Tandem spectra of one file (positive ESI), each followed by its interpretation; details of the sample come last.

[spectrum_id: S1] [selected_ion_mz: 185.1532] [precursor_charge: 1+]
93.0354 | 54
109.0998 | 999 (C8H13+)
121.0591 | 44
149.0135 | 73
149.1254 | 54
167.1421 | 308 (C11H19O+)
185.1504 | 231
//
The ion is C11H21O2+. Retention time: 231 s.

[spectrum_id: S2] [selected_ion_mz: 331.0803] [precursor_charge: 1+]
107.0831 | 28
149.0589 | 106 (C9H9O2+)
156.0336 | 24
168.0103 | 42
171.0482 | 21
179.0336 | 18
183.0942 | 35
186.0152 | 31
189.0452 | 25
191.0665 | 23
230.0769 | 24
245.0412 | 78 (C13H9O5+)
270.0462 | 35
273.0354 | 55
288.0742 | 24
301.0356 | 105 (C15H9O7+)
302.0360 | 24
308.8225 | 24
316.0566 | 517
317.0574 | 101
329.1932 | 126
331.0809 | 999 (C17H15O7+ (precursor))
//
The ion is C17H15O7+. Class: Flavonoids. Retention time: 252 s.

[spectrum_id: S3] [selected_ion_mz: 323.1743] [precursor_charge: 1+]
105.0738 | 41
107.0831 | 28
131.0823 | 25
132.0884 | 23
132.9852 | 21
145.0538 | 36
146.1086 | 32
147.1206 | 37
152.1161 | 30
161.1309 | 999 (C12H17+)
162.1321 | 273
163.0510 | 69 (C8H7N2O2+)
187.0181 | 27
225.0647 | 29
232.9909 | 37
247.0852 | 27
249.1737 | 25
261.0081 | 37
267.1093 | 181 (C16H15N2O2+)
299.2092 | 22
303.9549 | 31
323.1769 | 333 (C20H23N2O2+ (precursor))
//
Ion C20H23N2O2+, likely [M+H]+ of C20H22N2O2; structure open. Retention time: 400 s.
Structure candidates for C20H22N2O2 [M+H]+, most likely first: 4-[2-(4-tert-butylphenyl)ethoxy]-1H-quinazolin-2-one, CC(C)(C)c1ccc(CCOc2nc(=O)[nH]c3ccccc23)cc1, p=0.10; CC(C)(C)c1ccc(CCOc2ncnc3cc(O)ccc23)cc1 (in silico), p=0.05; CC(C)(C)c1ccc(CCn2c(=O)[nH]c3ccccc3c2=O)cc1 (in silico), p=0.03; not listed, p=0.82

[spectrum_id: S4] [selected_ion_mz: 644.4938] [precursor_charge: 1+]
87.0436 | 16 (C4H7O2+)
89.0595 | 137 (C4H9O2+)
90.0621 | 13
133.0865 | 110 (C6H13O3+)
177.1100 | 86 (C8H17O4+)
221.1408 | 24
239.1483 | 16 (C10H23O6+)
257.2480 | 24 (C16H33O2+)
265.1656 | 19
277.2141 | 22 (C18H29O2+)
297.1662 | 18 (C16H25O5+)
301.2718 | 16 (C18H37O3+)
389.3359 | 13
459.2839 | 14
597.3184 | 13
627.4663 | 253 (C32H67O11+)
628.4708 | 156
628.5269 | 13
629.4880 | 23
641.3674 | 59
642.3728 | 27
644.4937 | 999 (C32H70NO11+ (precursor))
//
Ion C32H70NO11+, likely [M+NH4]+ of C32H66O11; structure open. Class: Organooxygen compounds. Retention time: 503 s.
Structure candidates for C32H66O11 [M+NH4]+, most likely first: CCCCCCCCCCCCOCCOCCOCCOCCOCCOCCOCCOCCOCCOCCO, p=0.51; not listed, p=0.49

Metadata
Species: Citrus sinensis
MS platform: maXis 4G
Extract: ethanol (100%)
Material: leaf
Title: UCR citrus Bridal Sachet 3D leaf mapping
